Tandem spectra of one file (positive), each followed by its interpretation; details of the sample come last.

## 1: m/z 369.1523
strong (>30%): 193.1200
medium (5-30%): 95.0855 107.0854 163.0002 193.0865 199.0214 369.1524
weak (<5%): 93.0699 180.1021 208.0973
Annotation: C16H26NaO8+; most likely C16H26O8 as [M+Na]+. No structure assigned. Estimated probability 0.98. CE 40.
Peak assignments: 93.0699 C7H9+; 95.0855 C7H11+; 107.0854 C8H11+; 163.0002 C6H4NaO4+; 193.0865 C11H13O3+; 193.1200 C10H18NaO2+; 199.0214 C6H8NaO6+; 369.1524 C16H26NaO8+ (precursor)

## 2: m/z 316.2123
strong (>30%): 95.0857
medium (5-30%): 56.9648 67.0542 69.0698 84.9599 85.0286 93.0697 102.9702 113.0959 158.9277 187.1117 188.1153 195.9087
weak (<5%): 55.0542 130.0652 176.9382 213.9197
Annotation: The ion is C16H30NO5+. Estimated probability 0.98. CE 50.
Peak assignments: 55.0542 C4H7+; 67.0542 C5H7+; 69.0698 C5H9+; 85.0286 C4H5O2+; 93.0697 C7H9+; 95.0857 C7H11+; 113.0959 C7H13O+; 130.0652 C9H8N+; 187.1117 C13H15O+

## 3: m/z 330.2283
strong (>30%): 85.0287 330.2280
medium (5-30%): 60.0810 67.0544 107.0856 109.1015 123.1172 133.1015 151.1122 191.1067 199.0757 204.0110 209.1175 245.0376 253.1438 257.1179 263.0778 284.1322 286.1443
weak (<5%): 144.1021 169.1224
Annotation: CAR 10:1;O, C17H31NO5, [M+H]+; acylcarnitine by its class-specific fragments. CE 30.
Peak assignments: 60.0810 C3H10N+; 67.0544 C5H7+; 85.0287 C4H5O2+; 107.0856 C8H11+; 109.1015 C8H13+; 123.1172 C9H15+; 133.1015 C10H13+; 144.1021 C7H14NO2+; 151.1122 C10H15O+; 169.1224 C10H17O2+; 253.1438 C14H21O4+; 330.2280 C17H32NO5+ (precursor)

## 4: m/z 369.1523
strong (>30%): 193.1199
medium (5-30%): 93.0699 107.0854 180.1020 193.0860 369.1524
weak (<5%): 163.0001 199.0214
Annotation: C16H26NaO8+; most likely C16H26O8 as [M+Na]+. No structure assigned. Estimated probability 0.97. CE 40.
Peak assignments: 93.0699 C7H9+; 107.0854 C8H11+; 163.0001 C6H4NaO4+; 193.0860 C11H13O3+; 193.1199 C10H18NaO2+; 199.0214 C6H8NaO6+; 369.1524 C16H26NaO8+ (precursor)

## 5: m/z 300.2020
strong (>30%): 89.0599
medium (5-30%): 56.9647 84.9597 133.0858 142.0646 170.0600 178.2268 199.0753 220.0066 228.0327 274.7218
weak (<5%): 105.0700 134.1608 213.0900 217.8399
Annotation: [M+NH4]+ of C12H26O7: Hexaethylene glycol, OCCOCCOCCOCCOCCOCCO, or an isomer much like it. Class: Organooxygen compounds. Estimated probability 0.95. CE 40.
Peak assignments: 89.0599 C4H9O2+; 105.0700 C8H9+; 133.0858 C6H13O3+
Chance of each structure for C12H26O7 [M+NH4]+: Hexaethylene glycol, OCCOCCOCCOCCOCCOCCO 44%; not listed 56%

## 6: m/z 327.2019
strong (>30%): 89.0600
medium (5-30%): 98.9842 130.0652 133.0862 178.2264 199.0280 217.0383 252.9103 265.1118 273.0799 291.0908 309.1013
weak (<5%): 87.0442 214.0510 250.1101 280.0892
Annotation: heptaethylene glycol, OCCOCCOCCOCCOCCOCCOCCO; C14H30O8, [M+H]+. No standard was run. Class: Organooxygen compounds. Estimated probability 1.00. CE 40.
Peak assignments: 87.0442 C4H7O2+; 89.0600 C4H9O2+ from *CCOCCO; 133.0862 C6H13O3+ from *CCOCCOCCO
Chance of each structure for C14H30O8 [M+H]+: heptaethylene glycol, OCCOCCOCCOCCOCCOCCOCCO 100%; not listed 0%

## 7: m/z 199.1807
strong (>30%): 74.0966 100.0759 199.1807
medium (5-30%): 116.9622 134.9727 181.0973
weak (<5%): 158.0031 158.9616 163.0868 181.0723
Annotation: C11H23N2O+; most likely C11H22N2O as [M+H]+. No structure assigned. Class: Organic carbonic acids and derivatives. Estimated probability 0.90. CE 15.
Peak assignments: 74.0966 C4H12N+; 100.0759 C5H10NO+; 199.1807 C11H23N2O+ (precursor)
Chance of each structure for C11H22N2O [M+H]+: 3-cyclohexyl-1,1-diethylurea, CCN(CC)C(=O)NC1CCCCC1 42%; 3-(cyclopentylmethyl)-1,1-diethylurea, CCN(CC)C(=O)NCC1CCCC1 6%; not listed 52%

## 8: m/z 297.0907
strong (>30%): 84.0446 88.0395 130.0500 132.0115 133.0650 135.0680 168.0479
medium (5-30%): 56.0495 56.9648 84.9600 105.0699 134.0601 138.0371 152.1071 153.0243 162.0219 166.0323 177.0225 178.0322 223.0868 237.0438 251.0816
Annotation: The ion is C13H17N2O4S+. Class: Carboxylic acids and derivatives. Estimated probability 0.98. CE 40.
Peak assignments: 56.0495 C3H6N+; 84.0446 C4H6NO+; 88.0395 C3H6NO2+; 105.0699 C8H9+; 130.0500 C5H8NO3+; 132.0115 C4H6NO2S+; 133.0650 C9H9O+; 134.0601 C8H8NO+; 135.0680 C8H9NO+•; 138.0371 C7H8NS+; 152.1071 C9H14NO+; 153.0243 C7H7NOS+•; 162.0219 C5H8NO3S+; 166.0323 C8H8NOS+; 168.0479 C8H10NOS+; 177.0225 C6H9O4S+; 178.0322 C9H8NOS+

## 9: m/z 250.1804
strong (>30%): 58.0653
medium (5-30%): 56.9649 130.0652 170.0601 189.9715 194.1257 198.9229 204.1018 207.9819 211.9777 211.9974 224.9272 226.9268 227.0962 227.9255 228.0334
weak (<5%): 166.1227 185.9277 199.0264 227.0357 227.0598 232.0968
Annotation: C15H24NO2+; most likely C15H23NO2 as [M+H]+. No structure assigned. Estimated probability 0.91. CE 30.
Peak assignments: 58.0653 C3H8N+; 130.0652 C9H8N+; 166.1227 C10H16NO+
Chance of each structure for C15H23NO2 [M+H]+: N,O-Desmethyltramadol, CN(C)CC1CCCCC1(O)c1cccc(O)c1 37%; COc1cccc(C2(O)CCCC2CN(C)C)c1 4%; not listed 59%

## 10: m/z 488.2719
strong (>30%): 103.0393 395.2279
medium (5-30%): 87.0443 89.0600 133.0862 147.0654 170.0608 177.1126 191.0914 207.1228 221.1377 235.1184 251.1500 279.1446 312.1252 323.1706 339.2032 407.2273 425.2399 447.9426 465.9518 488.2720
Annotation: C20H42NO12+; most likely C20H38O12 as [M+NH4]+. No structure assigned. Class: Carboxylic acids and derivatives. Estimated probability 0.95. CE 20.
Peak assignments: 87.0443 C4H7O2+; 89.0600 C4H9O2+; 103.0393 C4H7O3+; 133.0862 C6H13O3+; 147.0654 C6H11O4+; 170.0608 C11H8NO+; 177.1126 C8H17O4+; 191.0914 C8H15O5+; 207.1228 C9H19O5+; 235.1184 C10H19O6+; 251.1500 C11H23O6+; 279.1446 C12H23O7+; 323.1706 C14H27O8+; 395.2279 C18H35O9+; 407.2273 C19H35O9+; 425.2399 C19H37O10+; 488.2720 C20H42NO12+ (precursor)

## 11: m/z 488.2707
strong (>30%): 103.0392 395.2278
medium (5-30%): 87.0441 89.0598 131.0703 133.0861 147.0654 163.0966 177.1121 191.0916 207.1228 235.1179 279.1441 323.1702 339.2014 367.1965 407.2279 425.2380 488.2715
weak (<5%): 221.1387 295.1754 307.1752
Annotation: C20H42NO12+; most likely C20H38O12 as [M+NH4]+. No structure assigned. Class: Carboxylic acids and derivatives. Estimated probability 0.98. CE 20.
Peak assignments: 87.0441 C4H7O2+; 89.0598 C4H9O2+; 103.0392 C4H7O3+; 131.0703 C6H11O3+; 133.0861 C6H13O3+; 147.0654 C6H11O4+; 163.0966 C7H15O4+; 177.1121 C8H17O4+; 191.0916 C8H15O5+; 207.1228 C9H19O5+; 221.1387 C10H21O5+; 235.1179 C10H19O6+; 279.1441 C12H23O7+; 295.1754 C13H27O7+; 307.1752 C14H27O7+; 323.1702 C14H27O8+; 339.2014 C15H31O8+; 367.1965 C16H31O9+; 395.2278 C18H35O9+; 407.2279 C19H35O9+; 425.2380 C19H37O10+; 488.2715 C20H42NO12+ (precursor)

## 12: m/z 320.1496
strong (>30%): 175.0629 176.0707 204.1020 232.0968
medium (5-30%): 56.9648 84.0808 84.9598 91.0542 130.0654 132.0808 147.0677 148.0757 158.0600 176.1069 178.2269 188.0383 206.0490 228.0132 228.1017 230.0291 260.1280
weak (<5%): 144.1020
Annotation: C17H22NO5+; most likely C17H21NO5 as [M+H]+. No structure assigned. Estimated probability 0.95. CE 50.
Peak assignments: 84.0808 C5H10N+; 91.0542 C7H7+; 130.0654 C9H8N+; 132.0808 C9H10N+; 144.1020 C7H14NO2+; 148.0757 C9H10NO+; 158.0600 C10H8NO+; 175.0629 C10H9NO2+•; 176.0707 C10H10NO2+; 176.1069 C11H14NO+; 204.1020 C12H14NO2+; 228.1017 C14H14NO2+; 232.0968 C13H14NO3+; 260.1280 C15H18NO3+

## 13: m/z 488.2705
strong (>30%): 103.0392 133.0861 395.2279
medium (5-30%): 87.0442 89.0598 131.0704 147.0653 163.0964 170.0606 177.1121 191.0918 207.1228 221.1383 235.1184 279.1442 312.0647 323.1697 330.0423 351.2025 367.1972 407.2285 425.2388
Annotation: The ion is C20H42NO12+. Class: Carboxylic acids and derivatives. Estimated probability 0.98. CE 20.
Peak assignments: 87.0442 C4H7O2+; 89.0598 C4H9O2+; 103.0392 C4H7O3+; 131.0704 C6H11O3+; 133.0861 C6H13O3+; 147.0653 C6H11O4+; 163.0964 C7H15O4+; 170.0606 C11H8NO+; 177.1121 C8H17O4+; 191.0918 C8H15O5+; 207.1228 C9H19O5+; 221.1383 C10H21O5+; 235.1184 C10H19O6+; 279.1442 C12H23O7+; 323.1697 C14H27O8+; 351.2025 C16H31O8+; 367.1972 C16H31O9+; 395.2279 C18H35O9+; 407.2285 C19H35O9+; 425.2388 C19H37O10+

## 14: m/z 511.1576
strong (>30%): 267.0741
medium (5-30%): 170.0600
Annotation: The ion is C26H24N4NaO6+. Estimated probability 0.95. CE 20.
Peak assignments: 170.0600 C11H8NO+; 267.0741 C13H12N2NaO3+

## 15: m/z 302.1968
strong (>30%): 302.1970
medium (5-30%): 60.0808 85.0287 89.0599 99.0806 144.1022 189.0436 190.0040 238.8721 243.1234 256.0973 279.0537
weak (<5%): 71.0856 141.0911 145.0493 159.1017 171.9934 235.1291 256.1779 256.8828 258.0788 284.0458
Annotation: acylcarnitine; CAR 8:1;O; C15H27NO5; [M+H]+. CE 25.
Peak assignments: 60.0808 C3H10N+; 71.0856 C5H11+; 85.0287 C4H5O2+; 89.0599 C4H9O2+; 99.0806 C6H11O+; 141.0911 C8H13O2+; 144.1022 C7H14NO2+; 145.0493 C6H9O4+; 159.1017 C8H15O3+; 243.1234 C12H19O5+; 302.1970 C15H28NO5+ (precursor)

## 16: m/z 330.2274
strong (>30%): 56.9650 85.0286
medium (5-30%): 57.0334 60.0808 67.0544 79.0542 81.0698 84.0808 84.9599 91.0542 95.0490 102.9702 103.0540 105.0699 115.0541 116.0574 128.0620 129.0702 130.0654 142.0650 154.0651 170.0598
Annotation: [M+H]+ of CAR 10:1;O, C17H31NO5 (rule-based lipid annotation). CE 80.
Peak assignments: 57.0334 C3H5O+; 60.0808 C3H10N+; 67.0544 C5H7+; 79.0542 C6H7+; 81.0698 C6H9+; 84.0808 C5H10N+; 85.0286 C4H5O2+; 91.0542 C7H7+; 95.0490 C6H7O+; 103.0540 C8H7+; 105.0699 C8H9+; 115.0541 C9H7+; 129.0702 C10H9+; 130.0654 C9H8N+; 142.0650 C10H8N+; 154.0651 C11H8N+

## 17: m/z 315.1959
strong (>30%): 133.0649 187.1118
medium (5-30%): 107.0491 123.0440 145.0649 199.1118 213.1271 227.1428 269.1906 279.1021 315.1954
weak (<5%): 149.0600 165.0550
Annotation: C20H27O3+; most likely C20H26O3 as [M+H]+. No structure assigned. Class: Prenol lipids. Estimated probability 0.83. CE 30.
Peak assignments: 107.0491 C7H7O+; 123.0440 C7H7O2+; 133.0649 C9H9O+; 145.0649 C10H9O+; 149.0600 C9H9O2+; 165.0550 C9H9O3+; 187.1118 C13H15O+; 199.1118 C14H15O+; 213.1271 C15H17O+; 227.1428 C16H19O+; 269.1906 C19H25O+; 315.1954 C20H27O3+ (precursor)
Chance of each structure for C20H26O3 [M+H]+: CC(C)c1ccc2c(c1)C(=O)CC1C(C)(C(=O)O)CCCC21C 45%; CC(C)c1ccc2c(c1)C(=O)CC1C(C)(OC=O)CCCC21C 15%; C=CCOc1ccc2c(c1)C1(C)CCCC(C)(C(=O)O)C1CC2 10%; not listed 30%

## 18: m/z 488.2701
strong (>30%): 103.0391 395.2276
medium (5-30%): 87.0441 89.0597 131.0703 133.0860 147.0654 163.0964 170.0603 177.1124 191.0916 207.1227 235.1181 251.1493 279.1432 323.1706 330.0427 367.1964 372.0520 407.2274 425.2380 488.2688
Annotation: The ion is C20H42NO12+. Estimated probability 0.98. CE 20.
Peak assignments: 87.0441 C4H7O2+; 89.0597 C4H9O2+; 103.0391 C4H7O3+; 131.0703 C6H11O3+; 133.0860 C6H13O3+; 147.0654 C6H11O4+; 163.0964 C7H15O4+; 170.0603 C11H8NO+; 177.1124 C8H17O4+; 191.0916 C8H15O5+; 207.1227 C9H19O5+; 235.1181 C10H19O6+; 251.1493 C11H23O6+; 323.1706 C14H27O8+; 367.1964 C16H31O9+; 395.2276 C18H35O9+; 407.2274 C19H35O9+; 425.2380 C19H37O10+; 488.2688 C20H42NO12+ (precursor)

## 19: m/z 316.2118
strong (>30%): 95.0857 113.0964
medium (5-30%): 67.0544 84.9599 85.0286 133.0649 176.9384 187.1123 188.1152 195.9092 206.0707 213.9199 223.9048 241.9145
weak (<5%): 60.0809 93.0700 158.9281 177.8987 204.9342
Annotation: The ion is C16H30NO5+. Estimated probability 0.98. CE 40.
Peak assignments: 60.0809 C3H10N+; 67.0544 C5H7+; 85.0286 C4H5O2+; 93.0700 C7H9+; 95.0857 C7H11+; 113.0964 C7H13O+; 133.0649 C9H9O+; 187.1123 C13H15O+

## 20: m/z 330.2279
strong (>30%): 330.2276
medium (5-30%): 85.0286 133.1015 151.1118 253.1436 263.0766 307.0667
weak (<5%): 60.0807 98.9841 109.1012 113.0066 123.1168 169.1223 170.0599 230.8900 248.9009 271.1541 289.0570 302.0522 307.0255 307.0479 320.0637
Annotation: [M+H]+ of CAR 10:1;O, C17H31NO5 (rule-based lipid annotation). CE 20.
Peak assignments: 60.0807 C3H10N+; 85.0286 C4H5O2+; 109.1012 C8H13+; 123.1168 C9H15+; 133.1015 C10H13+; 151.1118 C10H15O+; 169.1223 C10H17O2+; 253.1436 C14H21O4+; 271.1541 C14H23O5+; 330.2276 C17H32NO5+ (precursor)

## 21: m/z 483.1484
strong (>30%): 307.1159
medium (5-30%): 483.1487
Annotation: The ion is C20H28NaO12+. Estimated probability 0.91. CE 25.
Peak assignments: 307.1159 C14H20NaO6+; 483.1487 C20H28NaO12+ (precursor)

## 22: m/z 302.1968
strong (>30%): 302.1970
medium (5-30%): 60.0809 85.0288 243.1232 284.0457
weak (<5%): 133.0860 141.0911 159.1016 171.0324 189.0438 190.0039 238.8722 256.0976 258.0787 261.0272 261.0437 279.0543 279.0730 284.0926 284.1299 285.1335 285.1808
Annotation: Fragments are those of a acylcarnitine. Mass fits CAR 8:1;O, C15H27NO5, as [M+H]+. CE 20.
Peak assignments: 60.0809 C3H10N+; 85.0288 C4H5O2+; 133.0860 C6H13O3+; 141.0911 C8H13O2+; 159.1016 C8H15O3+; 243.1232 C12H19O5+; 302.1970 C15H28NO5+ (precursor)

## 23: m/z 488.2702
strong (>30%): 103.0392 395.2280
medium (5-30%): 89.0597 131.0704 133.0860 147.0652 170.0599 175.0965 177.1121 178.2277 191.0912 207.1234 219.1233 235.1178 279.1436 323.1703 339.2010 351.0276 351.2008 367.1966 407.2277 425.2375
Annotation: C20H42NO12+; most likely C20H38O12 as [M+NH4]+. No structure assigned. Estimated probability 0.95. CE 20.
Peak assignments: 89.0597 C4H9O2+; 103.0392 C4H7O3+; 131.0704 C6H11O3+; 133.0860 C6H13O3+; 147.0652 C6H11O4+; 170.0599 C11H8NO+; 175.0965 C8H15O4+; 177.1121 C8H17O4+; 191.0912 C8H15O5+; 207.1234 C9H19O5+; 219.1233 C10H19O5+; 235.1178 C10H19O6+; 279.1436 C12H23O7+; 323.1703 C14H27O8+; 339.2010 C15H31O8+; 367.1966 C16H31O9+; 395.2280 C18H35O9+; 407.2277 C19H35O9+

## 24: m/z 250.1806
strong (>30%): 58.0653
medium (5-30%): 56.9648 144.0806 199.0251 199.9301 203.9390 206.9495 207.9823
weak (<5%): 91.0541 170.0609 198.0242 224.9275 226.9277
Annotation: C15H24NO2+; most likely C15H23NO2 as [M+H]+. No structure assigned. Estimated probability 0.91. CE 40.
Peak assignments: 58.0653 C3H8N+; 91.0541 C7H7+
Chance of each structure for C15H23NO2 [M+H]+: N,O-Desmethyltramadol, CN(C)CC1CCCCC1(O)c1cccc(O)c1 43%; COc1cccc(C2(O)CCCC2CN(C)C)c1 3%; not listed 54%

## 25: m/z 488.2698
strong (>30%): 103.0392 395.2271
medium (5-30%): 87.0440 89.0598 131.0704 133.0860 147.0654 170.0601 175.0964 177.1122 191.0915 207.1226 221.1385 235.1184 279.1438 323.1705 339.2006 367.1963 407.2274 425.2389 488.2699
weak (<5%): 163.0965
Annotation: C20H42NO12+; most likely C20H38O12 as [M+NH4]+. No structure assigned. Class: Carboxylic acids and derivatives. Estimated probability 0.98. CE 20.
Peak assignments: 87.0440 C4H7O2+; 89.0598 C4H9O2+; 103.0392 C4H7O3+; 131.0704 C6H11O3+; 133.0860 C6H13O3+; 147.0654 C6H11O4+; 163.0965 C7H15O4+; 170.0601 C11H8NO+; 175.0964 C8H15O4+; 177.1122 C8H17O4+; 191.0915 C8H15O5+; 207.1226 C9H19O5+; 221.1385 C10H21O5+; 235.1184 C10H19O6+; 279.1438 C12H23O7+; 323.1705 C14H27O8+; 367.1963 C16H31O9+; 395.2271 C18H35O9+; 407.2274 C19H35O9+; 425.2389 C19H37O10+; 488.2699 C20H42NO12+ (precursor)

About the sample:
Source given for the study: Homo sapiens
Project: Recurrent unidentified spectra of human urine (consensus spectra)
